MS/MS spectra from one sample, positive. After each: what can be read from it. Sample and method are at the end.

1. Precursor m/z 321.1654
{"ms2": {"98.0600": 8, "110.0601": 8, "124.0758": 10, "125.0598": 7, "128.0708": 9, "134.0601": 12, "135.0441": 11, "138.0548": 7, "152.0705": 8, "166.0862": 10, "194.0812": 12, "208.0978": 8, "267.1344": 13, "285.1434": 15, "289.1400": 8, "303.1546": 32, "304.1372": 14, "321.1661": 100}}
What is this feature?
Likely formula C13H24N2O7 ([M+H]+, ion C13H25N2O7+). RT = 51 s.
Assigned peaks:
98.0600 = C5H8NO+
110.0601 = C6H8NO+
124.0758 = C7H10NO+
125.0598 = C7H9O2+
128.0708 = C6H10NO2+
134.0601 = C8H8NO+
135.0441 = C8H7O2+
138.0548 = C7H8NO2+
152.0705 = C8H10NO2+
166.0862 = C9H12NO2+
194.0812 = C10H12NO3+
208.0978 = C11H14NO3+
267.1344 = C13H19N2O4+
289.1400 = C12H21N2O6+
303.1546 = C13H23N2O6+
321.1661 = C13H25N2O7+ precursor

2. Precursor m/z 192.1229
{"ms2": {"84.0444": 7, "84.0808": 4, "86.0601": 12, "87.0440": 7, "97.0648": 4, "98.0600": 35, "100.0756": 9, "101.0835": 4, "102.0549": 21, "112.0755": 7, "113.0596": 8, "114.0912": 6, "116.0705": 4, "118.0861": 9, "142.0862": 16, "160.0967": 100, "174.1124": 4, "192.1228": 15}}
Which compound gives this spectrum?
Composition C8H18NO4+; not identified further. Likely class: Organooxygen compounds. RT = 52 s.
Assigned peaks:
84.0444 = C4H6NO+
84.0808 = C5H10N+
86.0601 = C4H8NO+
87.0440 = C4H7O2+
97.0648 = C6H9O+
98.0600 = C5H8NO+
100.0756 = C5H10NO+
102.0549 = C4H8NO2+
112.0755 = C6H10NO+
113.0596 = C6H9O2+
114.0912 = C6H12NO+
116.0705 = C5H10NO2+
118.0861 = C5H12NO2+
142.0862 = C7H12NO2+
160.0967 = C7H14NO3+
174.1124 = C8H16NO3+
192.1228 = C8H18NO4+ precursor

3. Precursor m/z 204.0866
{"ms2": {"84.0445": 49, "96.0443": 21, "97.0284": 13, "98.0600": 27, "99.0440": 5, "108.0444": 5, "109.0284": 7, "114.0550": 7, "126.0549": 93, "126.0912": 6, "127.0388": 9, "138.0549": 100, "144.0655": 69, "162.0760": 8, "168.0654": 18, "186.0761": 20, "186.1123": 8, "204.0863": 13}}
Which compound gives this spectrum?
Composition C8H14NO5+; not identified further. Possibly formed in the source. RT = 53 s.
Assigned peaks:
84.0445 = C4H6NO+
96.0443 = C5H6NO+
97.0284 = C5H5O2+
98.0600 = C5H8NO+
99.0440 = C5H7O2+
108.0444 = C6H6NO+
109.0284 = C6H5O2+
114.0550 = C5H8NO2+
126.0549 = C6H8NO2+
126.0912 = C7H12NO+
127.0388 = C6H7O3+
138.0549 = C7H8NO2+
144.0655 = C6H10NO3+
162.0760 = C6H12NO4+
168.0654 = C8H10NO3+
186.0761 = C8H12NO4+
204.0863 = C8H14NO5+ precursor

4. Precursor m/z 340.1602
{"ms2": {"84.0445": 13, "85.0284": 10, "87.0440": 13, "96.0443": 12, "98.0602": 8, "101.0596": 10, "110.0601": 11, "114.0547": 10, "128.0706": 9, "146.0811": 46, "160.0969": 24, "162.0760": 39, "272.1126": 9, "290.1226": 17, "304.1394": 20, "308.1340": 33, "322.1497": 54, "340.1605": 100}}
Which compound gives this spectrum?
Composition C13H26NO9+; not identified further. RT = 53 s.
Assigned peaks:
84.0445 = C4H6NO+
85.0284 = C4H5O2+
87.0440 = C4H7O2+
96.0443 = C5H6NO+
98.0602 = C5H8NO+
101.0596 = C5H9O2+
110.0601 = C6H8NO+
114.0547 = C5H8NO2+
128.0706 = C6H10NO2+
146.0811 = C6H12NO3+
160.0969 = C7H14NO3+
162.0760 = C6H12NO4+
272.1126 = C12H18NO6+
290.1226 = C12H20NO7+
304.1394 = C13H22NO7+
308.1340 = C12H22NO8+
322.1497 = C13H24NO8+
340.1605 = C13H26NO9+ precursor

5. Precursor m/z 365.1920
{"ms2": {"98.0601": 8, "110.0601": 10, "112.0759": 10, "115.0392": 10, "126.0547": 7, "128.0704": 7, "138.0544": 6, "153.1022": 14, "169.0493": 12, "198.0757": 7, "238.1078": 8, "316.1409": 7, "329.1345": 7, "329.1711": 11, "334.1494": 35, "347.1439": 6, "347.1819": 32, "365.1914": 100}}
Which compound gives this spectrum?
Best ion formula, uncertain: C15H29N2O8+. RT = 55 s.
Assigned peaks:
98.0601 = C5H8NO+
110.0601 = C6H8NO+
112.0759 = C6H10NO+
115.0392 = C5H7O3+
126.0547 = C6H8NO2+
128.0704 = C6H10NO2+
138.0544 = C7H8NO2+
153.1022 = C8H13N2O+
169.0493 = C8H9O4+
198.0757 = C9H12NO4+
238.1078 = C12H16NO4+
329.1711 = C15H25N2O6+
334.1494 = C14H24NO8+
347.1819 = C15H27N2O7+
365.1914 = C15H29N2O8+ precursor

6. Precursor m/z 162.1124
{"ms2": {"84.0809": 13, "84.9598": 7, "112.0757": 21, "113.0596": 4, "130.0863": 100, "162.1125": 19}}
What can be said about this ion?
Composition C7H16NO3+; not identified further. RT = 56 s.
Assigned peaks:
84.0809 = C5H10N+
112.0757 = C6H10NO+
113.0596 = C6H9O2+
130.0863 = C6H12NO2+
162.1125 = C7H16NO3+ precursor

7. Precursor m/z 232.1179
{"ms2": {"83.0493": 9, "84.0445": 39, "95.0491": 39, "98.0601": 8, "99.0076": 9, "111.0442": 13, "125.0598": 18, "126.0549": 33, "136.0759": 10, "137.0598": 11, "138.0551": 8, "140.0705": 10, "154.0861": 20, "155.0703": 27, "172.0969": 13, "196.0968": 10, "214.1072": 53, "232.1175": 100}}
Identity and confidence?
Composition C10H18NO5+; not identified further. RT = 57 s.
Assigned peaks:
83.0493 = C5H7O+
84.0445 = C4H6NO+
95.0491 = C6H7O+
98.0601 = C5H8NO+
99.0076 = C4H3O3+
111.0442 = C6H7O2+
125.0598 = C7H9O2+
126.0549 = C6H8NO2+
136.0759 = C8H10NO+
137.0598 = C8H9O2+
138.0551 = C7H8NO2+
140.0705 = C7H10NO2+
154.0861 = C8H12NO2+
155.0703 = C8H11O3+
172.0969 = C8H14NO3+
196.0968 = C10H14NO3+
214.1072 = C10H16NO4+
232.1175 = C10H18NO5+ precursor

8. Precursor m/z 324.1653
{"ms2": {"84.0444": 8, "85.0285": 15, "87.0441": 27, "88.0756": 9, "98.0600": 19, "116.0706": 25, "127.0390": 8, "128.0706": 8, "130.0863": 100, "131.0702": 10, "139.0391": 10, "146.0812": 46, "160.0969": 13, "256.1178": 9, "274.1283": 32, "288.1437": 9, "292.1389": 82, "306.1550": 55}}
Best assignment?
Unassigned. RT = 61 s

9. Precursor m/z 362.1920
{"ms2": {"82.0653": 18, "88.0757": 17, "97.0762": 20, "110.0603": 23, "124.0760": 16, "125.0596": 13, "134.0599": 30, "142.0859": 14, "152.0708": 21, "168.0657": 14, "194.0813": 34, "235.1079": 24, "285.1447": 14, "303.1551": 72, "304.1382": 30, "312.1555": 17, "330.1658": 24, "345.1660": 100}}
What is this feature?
Unknown. RT = 61 s

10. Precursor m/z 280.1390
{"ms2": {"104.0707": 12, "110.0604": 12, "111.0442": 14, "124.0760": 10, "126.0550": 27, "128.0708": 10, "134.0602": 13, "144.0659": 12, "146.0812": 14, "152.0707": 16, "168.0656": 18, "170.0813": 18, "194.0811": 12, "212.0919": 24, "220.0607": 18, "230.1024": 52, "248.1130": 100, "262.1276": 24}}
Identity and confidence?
Likely formula C11H21NO7 ([M+H]+, ion C11H22NO7+). Likely class: Organooxygen compounds. RT = 62 s.
Assigned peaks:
104.0707 = C4H10NO2+
110.0604 = C6H8NO+
111.0442 = C6H7O2+
124.0760 = C7H10NO+
126.0550 = C6H8NO2+
128.0708 = C6H10NO2+
134.0602 = C8H8NO+
144.0659 = C6H10NO3+
146.0812 = C6H12NO3+
152.0707 = C8H10NO2+
168.0656 = C8H10NO3+
170.0813 = C8H12NO3+
194.0811 = C10H12NO3+
212.0919 = C10H14NO4+
230.1024 = C10H16NO5+
248.1130 = C10H18NO6+
262.1276 = C11H20NO6+

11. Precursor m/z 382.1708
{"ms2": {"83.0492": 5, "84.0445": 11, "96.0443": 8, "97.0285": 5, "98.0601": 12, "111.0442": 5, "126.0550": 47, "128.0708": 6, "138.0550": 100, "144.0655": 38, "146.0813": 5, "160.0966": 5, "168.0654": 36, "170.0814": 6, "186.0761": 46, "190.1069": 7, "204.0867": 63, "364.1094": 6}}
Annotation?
Likely formula C15H27NO10 ([M+H]+, ion C15H28NO10+). Likely class: Organooxygen compounds. RT = 67 s.
Assigned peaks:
83.0492 = C5H7O+
84.0445 = C4H6NO+
96.0443 = C5H6NO+
97.0285 = C5H5O2+
98.0601 = C5H8NO+
111.0442 = C6H7O2+
126.0550 = C6H8NO2+
128.0708 = C6H10NO2+
138.0550 = C7H8NO2+
144.0655 = C6H10NO3+
146.0813 = C6H12NO3+
160.0966 = C7H14NO3+
168.0654 = C8H10NO3+
170.0814 = C8H12NO3+
186.0761 = C8H12NO4+
190.1069 = C8H16NO4+
204.0867 = C8H14NO5+

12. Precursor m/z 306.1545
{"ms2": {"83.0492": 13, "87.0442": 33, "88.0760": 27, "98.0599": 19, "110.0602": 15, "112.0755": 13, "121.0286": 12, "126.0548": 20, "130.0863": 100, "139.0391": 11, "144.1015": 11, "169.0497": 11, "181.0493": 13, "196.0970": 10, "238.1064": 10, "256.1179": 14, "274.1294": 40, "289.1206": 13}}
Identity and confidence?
Composition C13H24NO7+; not identified further. RT = 69 s.
Assigned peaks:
83.0492 = C5H7O+
87.0442 = C4H7O2+
88.0760 = C4H10NO+
98.0599 = C5H8NO+
110.0602 = C6H8NO+
112.0755 = C6H10NO+
121.0286 = C7H5O2+
126.0548 = C6H8NO2+
130.0863 = C6H12NO2+
139.0391 = C7H7O3+
144.1015 = C7H14NO2+
196.0970 = C10H14NO3+
238.1064 = C12H16NO4+
256.1179 = C12H18NO5+
274.1294 = C12H20NO6+

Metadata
Source given for the study: environmental samples
MS platform: Q Exactive
Sample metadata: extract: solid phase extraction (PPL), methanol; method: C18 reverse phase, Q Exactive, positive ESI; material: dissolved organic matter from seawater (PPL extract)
Dataset: Lab ETNP 2017 and 2018
